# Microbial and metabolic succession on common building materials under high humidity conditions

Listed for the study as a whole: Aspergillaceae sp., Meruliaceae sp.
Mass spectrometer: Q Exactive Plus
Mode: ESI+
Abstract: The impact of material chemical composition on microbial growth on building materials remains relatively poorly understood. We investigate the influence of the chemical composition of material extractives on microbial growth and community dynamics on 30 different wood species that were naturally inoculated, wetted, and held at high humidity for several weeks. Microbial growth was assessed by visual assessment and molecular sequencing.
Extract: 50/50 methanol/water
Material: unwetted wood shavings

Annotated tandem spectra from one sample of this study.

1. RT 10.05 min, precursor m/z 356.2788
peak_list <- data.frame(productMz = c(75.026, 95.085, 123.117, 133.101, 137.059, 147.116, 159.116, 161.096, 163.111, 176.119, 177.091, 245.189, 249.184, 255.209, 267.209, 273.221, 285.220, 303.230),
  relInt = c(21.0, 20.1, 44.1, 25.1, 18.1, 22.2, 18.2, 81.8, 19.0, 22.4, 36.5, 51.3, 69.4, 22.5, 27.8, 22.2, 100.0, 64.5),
  annotation = c(NA, "C7H11+", "C9H15+", "C10H13+", "C8H9O2+", "C11H15+", "C12H15+", "C11H13O+", "C11H15O+", "C12H16O+•", "C11H13O2+", "C17H25O+", NA, NA, NA, "C19H29O+ loss of CH9NO3", "C20H29O+ loss of H9NO3", "C20H31O2+ loss of 2 H2O + NH3"))
Assignment: Ion C20H38NO4+, likely [M+NH4]+ of C20H34O4; structure open.
Candidates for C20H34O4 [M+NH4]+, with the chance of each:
0.10 CC(CCC1(C)C(C)CCC2(CO)C(CO)=CCCC21)CC(=O)O
0.90 not listed

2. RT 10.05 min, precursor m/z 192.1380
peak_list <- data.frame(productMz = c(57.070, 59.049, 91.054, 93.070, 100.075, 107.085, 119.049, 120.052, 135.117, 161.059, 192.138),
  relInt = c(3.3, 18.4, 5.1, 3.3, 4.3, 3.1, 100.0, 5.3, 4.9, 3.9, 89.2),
  annotation = c(NA, "C3H7O+", "C7H7+", NA, "C5H10NO+ loss of C7H8", NA, "C8H7O+ loss of C4H11N", NA, "C10H15+ loss of C2H3NO", NA, "C12H18NO+ precursor"))
Assignment: The ion is C12H18NO+.

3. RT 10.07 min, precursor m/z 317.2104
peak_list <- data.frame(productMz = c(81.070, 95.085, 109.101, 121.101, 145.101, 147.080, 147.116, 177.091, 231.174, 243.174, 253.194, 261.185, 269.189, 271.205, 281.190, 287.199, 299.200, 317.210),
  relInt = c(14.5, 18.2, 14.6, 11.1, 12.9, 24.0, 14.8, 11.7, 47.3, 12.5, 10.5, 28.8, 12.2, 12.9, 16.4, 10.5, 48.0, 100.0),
  annotation = c("C6H9+", "C7H11+", "C8H13+", "C9H13+", "C11H13+", "C10H11O+", "C11H15+", "C11H13O2+", "C16H23O+ loss of C4H6O2", "C17H23O+ loss of C3H6O2", "C19H25+ loss of CH2O2 + H2O", "C17H25O2+ loss of C3H4O", NA, "C19H27O+ loss of CH2O2", "C20H25O+ loss of 2 H2O", "C19H27O2+ loss of CH2O", "C20H27O2+ loss of H2O", "C20H29O3+ precursor"))
Assignment: The ion is C20H29O3+.

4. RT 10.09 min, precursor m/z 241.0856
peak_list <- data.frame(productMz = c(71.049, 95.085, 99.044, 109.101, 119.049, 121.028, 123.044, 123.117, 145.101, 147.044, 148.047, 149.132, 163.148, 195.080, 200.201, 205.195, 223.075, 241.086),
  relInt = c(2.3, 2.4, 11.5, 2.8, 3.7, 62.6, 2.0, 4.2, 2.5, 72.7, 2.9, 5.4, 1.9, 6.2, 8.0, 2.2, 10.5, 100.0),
  annotation = c(NA, NA, "C5H7O2+", NA, "C8H7O+", "C7H5O2+", NA, NA, NA, "C9H7O2+ loss of C6H6O", NA, NA, NA, "C14H11O+ loss of CH2O2", NA, NA, "C15H11O2+ loss of H2O", "C15H13O3+ precursor"))
Assignment: The ion is C15H13O3+.

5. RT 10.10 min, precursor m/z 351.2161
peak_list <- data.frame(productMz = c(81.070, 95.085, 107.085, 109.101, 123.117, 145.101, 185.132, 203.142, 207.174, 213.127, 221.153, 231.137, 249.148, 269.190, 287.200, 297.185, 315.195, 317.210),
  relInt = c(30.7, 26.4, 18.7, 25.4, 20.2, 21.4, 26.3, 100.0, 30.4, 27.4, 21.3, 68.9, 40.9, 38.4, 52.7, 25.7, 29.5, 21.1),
  annotation = c("C6H9+", "C7H11+", "C8H11+", "C8H13+", "C9H15+", "C11H13+", "C14H17+", "C14H19O+", "C14H23O+", NA, "C14H21O2+", "C15H19O2+", "C15H21O3+", "C19H25O+ loss of CH6O4", "C19H27O2+ loss of CH2O2 + H2O", "C20H25O2+ loss of 3 H2O", "C20H27O3+ loss of 2 H2O", NA))
Assignment: The ion is C20H31O5+.

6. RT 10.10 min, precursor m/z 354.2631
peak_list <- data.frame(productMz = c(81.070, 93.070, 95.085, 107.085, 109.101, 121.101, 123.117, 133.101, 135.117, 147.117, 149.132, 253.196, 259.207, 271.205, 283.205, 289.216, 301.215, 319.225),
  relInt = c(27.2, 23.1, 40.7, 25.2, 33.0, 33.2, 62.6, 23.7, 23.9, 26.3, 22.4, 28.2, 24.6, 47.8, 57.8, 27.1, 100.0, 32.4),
  annotation = c("C6H9+", "C7H9+", "C7H11+", "C8H11+", "C8H13+", "C9H13+", "C9H15+", "C10H13+", "C10H15+", "C11H15+", "C11H17+", NA, NA, "C19H27O+ loss of CH9NO3", "C20H27O+ loss of H9NO3", NA, "C20H29O2+ loss of 2 H2O + NH3", NA))
Assignment: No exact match. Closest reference: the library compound, CC(CCC1(C)C(C)CCC2(CO)C(CO)=CCCC21)CC(=O)O ([M+NH4]+ 356.2795), shifted by -2.0157 (-H2). Likely C20H32O4, observed as [M+NH4]+. The link is tentative.

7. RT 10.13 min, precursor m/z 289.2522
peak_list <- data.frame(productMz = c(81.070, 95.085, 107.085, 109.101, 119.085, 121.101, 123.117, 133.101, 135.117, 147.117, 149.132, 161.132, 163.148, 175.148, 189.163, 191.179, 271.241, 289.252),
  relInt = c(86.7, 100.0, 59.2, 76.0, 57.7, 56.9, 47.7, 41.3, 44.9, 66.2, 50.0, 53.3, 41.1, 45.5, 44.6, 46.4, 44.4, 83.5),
  annotation = c("C6H9+", "C7H11+", "C8H11+", "C8H13+", "C9H11+", "C9H13+", "C9H15+", "C10H13+", "C10H15+", "C11H15+", "C11H17+", "C12H17+", "C12H19+", "C13H19+", "C14H21+", "C14H23+ loss of C6H10O", "C20H31+ loss of H2O", "C20H33O+ precursor"))
Assignment: The ion is C20H33O+.

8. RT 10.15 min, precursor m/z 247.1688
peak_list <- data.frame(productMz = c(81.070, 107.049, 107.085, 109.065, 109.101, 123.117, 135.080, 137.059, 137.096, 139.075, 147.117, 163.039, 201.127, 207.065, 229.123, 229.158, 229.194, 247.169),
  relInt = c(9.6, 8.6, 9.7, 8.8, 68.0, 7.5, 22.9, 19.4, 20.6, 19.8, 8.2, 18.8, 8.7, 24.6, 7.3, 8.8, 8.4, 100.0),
  annotation = c("C6H9+", "C7H7O+", "C8H11+", "C7H9O+", "C8H13+", "C9H15+", "C9H11O+", "C8H9O2+", "C9H13O+", "C8H11O2+", "C11H15+", NA, "C14H17O+ loss of C2H6O", NA, NA, "C16H21O+ loss of H2O", NA, "C16H23O2+ precursor"))
Assignment: The ion is C16H23O2+.
Candidates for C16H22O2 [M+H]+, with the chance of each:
0.04 CC1(OC(=O)C2CC3C=CC2C3)CC2CCC1C2
0.03 C=C1OC2(O)CC3(C)CCCC(=C)C3CC2=C1C
0.03 CC1(C23C=CC(C2)C(C(=O)O)C3)CC2CCC1C2
0.90 not listed

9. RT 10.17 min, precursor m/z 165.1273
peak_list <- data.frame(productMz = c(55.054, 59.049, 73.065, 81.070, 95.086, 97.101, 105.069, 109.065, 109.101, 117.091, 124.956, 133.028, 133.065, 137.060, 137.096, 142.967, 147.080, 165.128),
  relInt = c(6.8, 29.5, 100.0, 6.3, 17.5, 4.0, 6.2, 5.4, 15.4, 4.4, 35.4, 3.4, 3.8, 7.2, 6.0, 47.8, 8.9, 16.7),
  annotation = c("C4H7+", "C3H7O+", "C4H9O+ loss of C7H8", "C6H9+ loss of C5H8O", "C7H11+ loss of C4H6O", "C7H13+ loss of C4H4O", "C8H9+ loss of C3H8O", "C7H9O+ loss of C4H8", "C8H13+ loss of C3H4O", NA, NA, NA, NA, NA, "C9H13O+ loss of C2H4", NA, NA, "C11H17O+ precursor"))
Assignment: Ion C11H17O+, likely [M+H]+ of C11H16O; structure open.

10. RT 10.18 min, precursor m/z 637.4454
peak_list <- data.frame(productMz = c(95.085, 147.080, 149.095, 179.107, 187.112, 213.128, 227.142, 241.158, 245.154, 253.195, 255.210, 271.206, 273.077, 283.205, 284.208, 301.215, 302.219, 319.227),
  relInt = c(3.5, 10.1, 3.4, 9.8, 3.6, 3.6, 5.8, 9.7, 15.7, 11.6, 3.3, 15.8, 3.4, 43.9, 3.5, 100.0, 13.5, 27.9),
  annotation = c(NA, "C10H11O+", NA, "C11H15O2+", NA, NA, "C16H19O+", "C17H21O+", "C16H21O2+", "C19H25+", NA, "C19H27O+", NA, "C20H27O+", NA, "C20H29O2+", NA, "C20H31O3+"))
Assignment: The ion is C40H61O6+.

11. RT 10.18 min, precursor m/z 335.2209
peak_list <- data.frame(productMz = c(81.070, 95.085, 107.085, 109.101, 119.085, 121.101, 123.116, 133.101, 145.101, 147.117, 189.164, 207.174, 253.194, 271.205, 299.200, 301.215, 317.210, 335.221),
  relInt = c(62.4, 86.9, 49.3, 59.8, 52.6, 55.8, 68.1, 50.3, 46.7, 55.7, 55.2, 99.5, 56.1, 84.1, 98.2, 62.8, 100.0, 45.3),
  annotation = c("C6H9+", "C7H11+", "C8H11+", "C8H13+", "C9H11+", "C9H13+", "C9H15+", "C10H13+", "C11H13+", "C11H15+", "C14H21+", "C14H23O+", "C19H25+ loss of CH6O4", "C19H27O+ loss of CH2O2 + H2O", "C20H27O2+ loss of 2 H2O", NA, "C20H29O3+ loss of H2O", "C20H31O4+ precursor"))
Assignment: The ion is C20H31O4+.

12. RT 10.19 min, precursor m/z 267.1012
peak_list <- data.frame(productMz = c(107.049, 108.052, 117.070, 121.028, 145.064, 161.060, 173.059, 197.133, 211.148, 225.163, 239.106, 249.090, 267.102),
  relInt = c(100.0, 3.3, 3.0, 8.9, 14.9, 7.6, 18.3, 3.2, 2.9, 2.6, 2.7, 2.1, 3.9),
  annotation = c("C7H7O+", NA, NA, "C7H5O2+", "C10H9O+", "C10H9O2+", "C11H9O2+ loss of C6H6O", NA, NA, NA, NA, NA, "C17H15O3+ precursor"))
Assignment: The ion is C17H15O3+.

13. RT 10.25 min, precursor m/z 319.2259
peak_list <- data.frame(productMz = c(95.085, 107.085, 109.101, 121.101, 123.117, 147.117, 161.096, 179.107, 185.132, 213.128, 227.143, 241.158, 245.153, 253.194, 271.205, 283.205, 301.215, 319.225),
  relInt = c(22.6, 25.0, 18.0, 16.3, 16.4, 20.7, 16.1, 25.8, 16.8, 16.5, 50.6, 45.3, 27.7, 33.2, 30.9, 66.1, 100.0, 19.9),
  annotation = c("C7H11+", "C8H11+", "C8H13+", "C9H13+", "C9H15+", "C11H15+", "C11H13O+", "C11H15O2+", "C14H17+", NA, NA, "C17H21O+ loss of C3H10O2", "C16H21O2+ loss of C4H10O", "C19H25+ loss of CH6O3", "C19H27O+ loss of CH4O2", "C20H27O+ loss of 2 H2O", "C20H29O2+ loss of H2O", "C20H31O3+ precursor"))
Assignment: The ion is C20H31O3+.

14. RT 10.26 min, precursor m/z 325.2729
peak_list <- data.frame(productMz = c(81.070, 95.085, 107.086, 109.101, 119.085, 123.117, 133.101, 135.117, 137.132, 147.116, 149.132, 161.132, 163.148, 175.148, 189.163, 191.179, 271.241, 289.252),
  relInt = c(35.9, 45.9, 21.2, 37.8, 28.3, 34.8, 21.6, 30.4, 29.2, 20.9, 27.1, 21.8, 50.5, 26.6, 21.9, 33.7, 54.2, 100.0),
  annotation = c("C6H9+", "C7H11+", "C8H11+", "C8H13+", "C9H11+", "C9H15+", "C10H13+", "C10H15+", NA, "C11H15+", "C11H17+", "C12H17+", "C12H19+", "C13H19+", NA, "C14H23+", "C20H31+ loss of 3 H2O", "C20H33O+ loss of 2 H2O"))
Assignment: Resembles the [M+H]+ spectrum of 13,14-dihydro Prostaglandin F1-alpha (CCCCCC(O)CCC1C(O)CC(O)C1CCCCCCC(=O)O, m/z 359.2792); the precursor differs by -H2O2. Ion C20H37O3+, neutral C20H36O3. The formula is firmer than the structure.

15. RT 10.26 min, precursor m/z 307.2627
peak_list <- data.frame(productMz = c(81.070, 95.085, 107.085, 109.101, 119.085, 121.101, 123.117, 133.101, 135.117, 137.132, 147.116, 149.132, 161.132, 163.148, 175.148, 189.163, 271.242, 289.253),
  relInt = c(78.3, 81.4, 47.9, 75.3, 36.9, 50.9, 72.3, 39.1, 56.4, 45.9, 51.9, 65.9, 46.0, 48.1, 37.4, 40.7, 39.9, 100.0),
  annotation = c("C6H9+", "C7H11+", "C8H11+", "C8H13+", "C9H11+", "C9H13+", "C9H15+", "C10H13+", "C10H15+", "C10H17+", "C11H15+", "C11H17+", "C12H17+", "C12H19+", "C13H19+", "C14H21+", "C20H31+ loss of 2 H2O", "C20H33O+ loss of H2O"))
Assignment: The ion is C20H35O2+.

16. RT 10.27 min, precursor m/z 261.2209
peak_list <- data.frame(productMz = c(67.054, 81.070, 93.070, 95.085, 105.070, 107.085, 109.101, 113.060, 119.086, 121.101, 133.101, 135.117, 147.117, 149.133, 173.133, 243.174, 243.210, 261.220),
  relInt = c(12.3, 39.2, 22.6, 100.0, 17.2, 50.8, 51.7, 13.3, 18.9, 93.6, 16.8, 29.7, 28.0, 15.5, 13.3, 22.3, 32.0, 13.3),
  annotation = c("C5H7+", "C6H9+", "C7H9+", "C7H11+", "C8H9+", "C8H11+", "C8H13+", NA, "C9H11+", "C9H13+", "C10H13+", "C10H15+", "C11H15+", "C11H17+", "C13H17+ loss of C5H12O", NA, "C18H27+ loss of H2O", "C18H29O+ precursor"))
Assignment: The ion is C18H29O+. Likely class: Fatty Acyls.

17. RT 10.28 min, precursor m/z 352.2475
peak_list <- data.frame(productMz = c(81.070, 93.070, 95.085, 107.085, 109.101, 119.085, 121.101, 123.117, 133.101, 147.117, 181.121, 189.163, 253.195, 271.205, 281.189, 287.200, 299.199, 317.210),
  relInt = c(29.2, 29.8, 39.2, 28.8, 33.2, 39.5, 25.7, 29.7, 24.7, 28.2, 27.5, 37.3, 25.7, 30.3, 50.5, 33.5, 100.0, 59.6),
  annotation = c("C6H9+", "C7H9+", "C7H11+", "C8H11+", "C8H13+", "C9H11+", "C9H13+", "C9H15+", "C10H13+", "C11H15+", "C11H17O2+", "C14H21+", "C19H25+ loss of CH9NO4", "C19H27O+ loss of CH7NO3", "C20H25O+ loss of H9NO3", "C19H27O2+ loss of CH7NO2", "C20H27O2+ loss of 2 H2O + NH3", "C20H29O3+ loss of H2O + NH3"))
Assignment: Ion C20H34NO4+, likely [M+NH4]+ of C20H30O4; structure open.

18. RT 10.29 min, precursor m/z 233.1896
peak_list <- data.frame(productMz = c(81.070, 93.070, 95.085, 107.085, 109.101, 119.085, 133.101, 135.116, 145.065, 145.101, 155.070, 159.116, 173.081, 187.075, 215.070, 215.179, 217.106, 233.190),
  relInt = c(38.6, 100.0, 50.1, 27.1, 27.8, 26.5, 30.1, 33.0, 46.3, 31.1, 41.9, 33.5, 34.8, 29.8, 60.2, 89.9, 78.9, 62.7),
  annotation = c("C6H9+", "C7H9+", "C7H11+", "C8H11+", "C8H13+", "C9H11+", "C10H13+", "C10H15+ loss of C6H10O", NA, "C11H13+ loss of C5H12O", NA, "C12H15+ loss of C4H10O", NA, NA, NA, "C16H23+ loss of H2O", NA, "C16H25O+ precursor"))
Assignment: The ion is C16H25O+.

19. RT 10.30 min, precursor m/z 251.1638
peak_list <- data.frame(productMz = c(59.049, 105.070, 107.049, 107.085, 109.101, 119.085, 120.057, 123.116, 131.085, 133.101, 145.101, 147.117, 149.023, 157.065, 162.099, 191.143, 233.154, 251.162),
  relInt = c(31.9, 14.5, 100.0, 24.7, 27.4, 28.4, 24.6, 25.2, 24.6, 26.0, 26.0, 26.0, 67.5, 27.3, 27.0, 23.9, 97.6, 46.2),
  annotation = c("C3H7O+", "C8H9+", "C7H7O+", "C8H11+", "C8H13+", "C9H11+", "C8H8O+•", "C9H15+", "C10H11+", "C10H13+", "C11H13+", "C11H15+", NA, NA, NA, "C13H19O+ loss of C2H4O2", "C15H21O2+ loss of H2O", "C15H23O3+ precursor"))
Assignment: Ion C15H23O3+, likely [M+H]+ of C15H22O3; structure open.

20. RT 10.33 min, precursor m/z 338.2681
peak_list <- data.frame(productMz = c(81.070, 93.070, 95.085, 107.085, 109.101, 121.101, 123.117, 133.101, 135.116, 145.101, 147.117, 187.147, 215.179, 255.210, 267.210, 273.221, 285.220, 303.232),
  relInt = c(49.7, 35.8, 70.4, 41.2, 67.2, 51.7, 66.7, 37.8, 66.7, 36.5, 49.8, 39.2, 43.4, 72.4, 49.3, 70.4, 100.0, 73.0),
  annotation = c("C6H9+", "C7H9+", "C7H11+", "C8H11+", "C8H13+", "C9H13+", "C9H15+", "C10H13+", "C10H15+", "C11H13+", "C11H15+", NA, NA, "C19H27+ loss of CH9NO3", "C20H27+ loss of H9NO3", "C19H29O+ loss of CH7NO2", "C20H29O+ loss of 2 H2O + NH3", "C20H31O2+ loss of H2O + NH3"))
Assignment: Ion C20H36NO3+, likely [M+NH4]+ of C20H32O3; structure open.

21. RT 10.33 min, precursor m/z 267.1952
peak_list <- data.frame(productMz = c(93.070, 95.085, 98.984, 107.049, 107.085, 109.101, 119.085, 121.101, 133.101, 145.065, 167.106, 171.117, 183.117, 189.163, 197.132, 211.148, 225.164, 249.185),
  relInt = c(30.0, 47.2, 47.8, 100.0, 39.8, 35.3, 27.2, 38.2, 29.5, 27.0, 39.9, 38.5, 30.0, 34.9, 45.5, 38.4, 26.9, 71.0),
  annotation = c("C7H9+", "C7H11+", NA, "C7H7O+", "C8H11+", "C8H13+", "C9H11+", "C9H13+", "C10H13+", "C10H9O+", "C10H15O2+", "C13H15+ loss of C3H12O3", "C14H15+ loss of C2H12O3", "C14H21+ loss of C2H6O3", "C15H17+ loss of CH10O3", NA, NA, "C16H25O2+ loss of H2O"))
Assignment: The ion is C16H27O3+.

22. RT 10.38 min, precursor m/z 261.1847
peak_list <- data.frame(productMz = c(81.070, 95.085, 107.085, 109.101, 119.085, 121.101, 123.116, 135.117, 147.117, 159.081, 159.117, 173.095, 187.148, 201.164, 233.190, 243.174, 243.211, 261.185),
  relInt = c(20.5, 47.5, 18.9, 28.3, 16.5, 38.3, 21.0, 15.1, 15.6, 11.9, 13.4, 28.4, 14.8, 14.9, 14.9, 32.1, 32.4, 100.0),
  annotation = c("C6H9+", "C7H11+", "C8H11+", "C8H13+", "C9H11+", "C9H13+", "C9H15+", "C10H15+", "C11H15+", "C11H11O+", "C12H15+", "C12H13O+ loss of C5H12O", "C14H19+ loss of C3H6O2", "C15H21+ loss of C2H4O2", "C16H25O+ loss of CO", "C17H23O+ loss of H2O", NA, "C17H25O2+ precursor"))
Assignment: The ion is C17H25O2+.

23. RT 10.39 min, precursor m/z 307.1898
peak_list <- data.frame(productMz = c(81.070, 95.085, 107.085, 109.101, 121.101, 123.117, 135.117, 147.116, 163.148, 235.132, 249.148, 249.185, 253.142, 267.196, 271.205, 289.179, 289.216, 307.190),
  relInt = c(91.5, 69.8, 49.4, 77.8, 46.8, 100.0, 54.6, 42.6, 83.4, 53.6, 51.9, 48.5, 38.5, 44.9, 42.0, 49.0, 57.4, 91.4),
  annotation = c("C6H9+", "C7H11+", "C8H11+", "C8H13+", "C9H13+", "C9H15+", "C10H15+", "C11H15+", "C12H19+", "C14H19O3+ loss of C4H8O", "C15H21O3+ loss of C3H6O", "C16H25O2+ loss of C2H2O2", "C14H21O4+ loss of C4H6", NA, NA, "C18H25O3+ loss of H2O", NA, "C18H27O4+ precursor"))
Assignment: The ion is C18H27O4+.

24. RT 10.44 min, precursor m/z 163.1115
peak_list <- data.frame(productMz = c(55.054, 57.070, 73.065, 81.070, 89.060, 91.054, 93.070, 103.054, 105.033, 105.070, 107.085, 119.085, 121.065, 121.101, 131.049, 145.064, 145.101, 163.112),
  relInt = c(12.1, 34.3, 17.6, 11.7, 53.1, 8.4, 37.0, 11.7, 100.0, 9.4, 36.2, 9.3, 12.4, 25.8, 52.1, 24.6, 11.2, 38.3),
  annotation = c("C4H7+", "C4H9+", "C4H9O+ loss of C7H6", "C6H9+ loss of C5H6O", NA, "C7H7+ loss of C4H8O", "C7H9+ loss of C4H6O", "C8H7+ loss of C3H8O", "C7H5O+ loss of C4H10", "C8H9+ loss of C3H6O", "C8H11+ loss of C3H4O", "C9H11+ loss of C2H4O", "C8H9O+ loss of C3H6", "C9H13+ loss of C2H2O", NA, NA, "C11H13+ loss of H2O", "C11H15O+ precursor"))
Assignment: The ion is C11H15O+.

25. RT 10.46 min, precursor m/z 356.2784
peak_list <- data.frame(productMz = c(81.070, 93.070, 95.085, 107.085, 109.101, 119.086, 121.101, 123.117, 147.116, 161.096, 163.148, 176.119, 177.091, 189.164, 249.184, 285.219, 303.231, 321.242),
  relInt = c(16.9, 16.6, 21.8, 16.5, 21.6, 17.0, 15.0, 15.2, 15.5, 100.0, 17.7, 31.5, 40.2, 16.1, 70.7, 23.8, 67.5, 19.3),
  annotation = c("C6H9+", "C7H9+", "C7H11+", "C8H11+", "C8H13+", "C9H11+", "C9H13+", "C9H15+", "C11H15+", "C11H13O+", "C12H19+", "C12H16O+•", "C11H13O2+", "C14H21+", NA, NA, "C20H31O2+ loss of 2 H2O + NH3", "C20H33O3+ loss of H2O + NH3"))
Assignment: Ion C20H38NO4+, likely [M+NH4]+ of C20H34O4; structure open.
Candidates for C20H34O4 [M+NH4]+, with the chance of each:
0.10 CC(CCC1(C)C(C)CCC2(CO)C(CO)=CCCC21)CC(=O)O
0.90 not listed

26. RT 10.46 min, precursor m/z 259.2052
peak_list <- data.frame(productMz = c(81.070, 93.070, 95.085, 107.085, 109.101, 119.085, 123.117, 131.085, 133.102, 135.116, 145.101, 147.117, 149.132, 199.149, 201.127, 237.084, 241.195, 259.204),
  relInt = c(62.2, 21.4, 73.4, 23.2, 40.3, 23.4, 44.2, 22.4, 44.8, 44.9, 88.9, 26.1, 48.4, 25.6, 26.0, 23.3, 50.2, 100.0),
  annotation = c("C6H9+", "C7H9+", "C7H11+", "C8H11+", "C8H13+", "C9H11+", "C9H15+", "C10H11+", "C10H13+", "C10H15+", "C11H13+", "C11H15+", "C11H17+", "C15H19+ loss of C3H8O", "C14H17O+ loss of C4H10", NA, "C18H25+ loss of H2O", "C18H27O+ precursor"))
Assignment: The ion is C18H27O+.

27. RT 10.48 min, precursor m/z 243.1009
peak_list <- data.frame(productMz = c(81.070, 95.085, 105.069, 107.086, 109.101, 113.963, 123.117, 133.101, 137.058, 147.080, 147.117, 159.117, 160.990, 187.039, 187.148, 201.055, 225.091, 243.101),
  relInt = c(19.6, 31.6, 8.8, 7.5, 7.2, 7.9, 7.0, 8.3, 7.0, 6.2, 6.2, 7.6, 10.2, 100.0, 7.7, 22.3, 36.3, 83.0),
  annotation = c("C6H9+", "C7H11+", "C8H9+", "C8H11+", NA, NA, NA, NA, NA, "C10H11O+ loss of C5H4O2", NA, "C12H15+ loss of C3O3", NA, "C11H7O3+ loss of C4H8", NA, "C12H9O3+ loss of C3H6", "C15H13O2+ loss of H2O", "C15H15O3+ precursor"))
Assignment: The ion is C15H15O3+.

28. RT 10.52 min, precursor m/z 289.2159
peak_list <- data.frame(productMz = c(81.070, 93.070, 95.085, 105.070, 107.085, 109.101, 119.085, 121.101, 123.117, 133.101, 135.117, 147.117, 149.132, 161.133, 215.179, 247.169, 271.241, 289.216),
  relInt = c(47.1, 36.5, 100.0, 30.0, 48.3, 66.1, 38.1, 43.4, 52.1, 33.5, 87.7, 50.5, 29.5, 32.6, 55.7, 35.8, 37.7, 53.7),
  annotation = c("C6H9+", "C7H9+", "C7H11+", "C8H9+", "C8H11+", "C8H13+", "C9H11+", "C9H13+", "C9H15+", "C10H13+", "C10H15+", "C11H15+", "C11H17+", "C12H17+", "C16H23+ loss of C3H6O2", "C16H23O2+ loss of C3H6", NA, "C19H29O2+ precursor"))
Assignment: The ion is C19H29O2+.

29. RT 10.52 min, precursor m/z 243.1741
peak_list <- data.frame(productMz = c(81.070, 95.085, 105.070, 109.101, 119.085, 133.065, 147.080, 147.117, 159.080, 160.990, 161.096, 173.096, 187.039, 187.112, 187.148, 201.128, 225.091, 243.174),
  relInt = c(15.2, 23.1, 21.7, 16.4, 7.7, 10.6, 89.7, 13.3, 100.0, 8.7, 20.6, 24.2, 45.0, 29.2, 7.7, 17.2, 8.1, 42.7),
  annotation = c("C6H9+", "C7H11+", "C8H9+", "C8H13+", "C9H11+", "C9H9O+", "C10H11O+ loss of C7H12", "C11H15+ loss of C6H8O", "C11H11O+ loss of C6H12", NA, "C11H13O+ loss of C6H10", "C12H13O+ loss of C5H10", NA, "C13H15O+ loss of C4H8", "C14H19+ loss of C3H4O", "C14H17O+ loss of C3H6", NA, "C17H23O+ precursor"))
Assignment: The ion is C17H23O+.
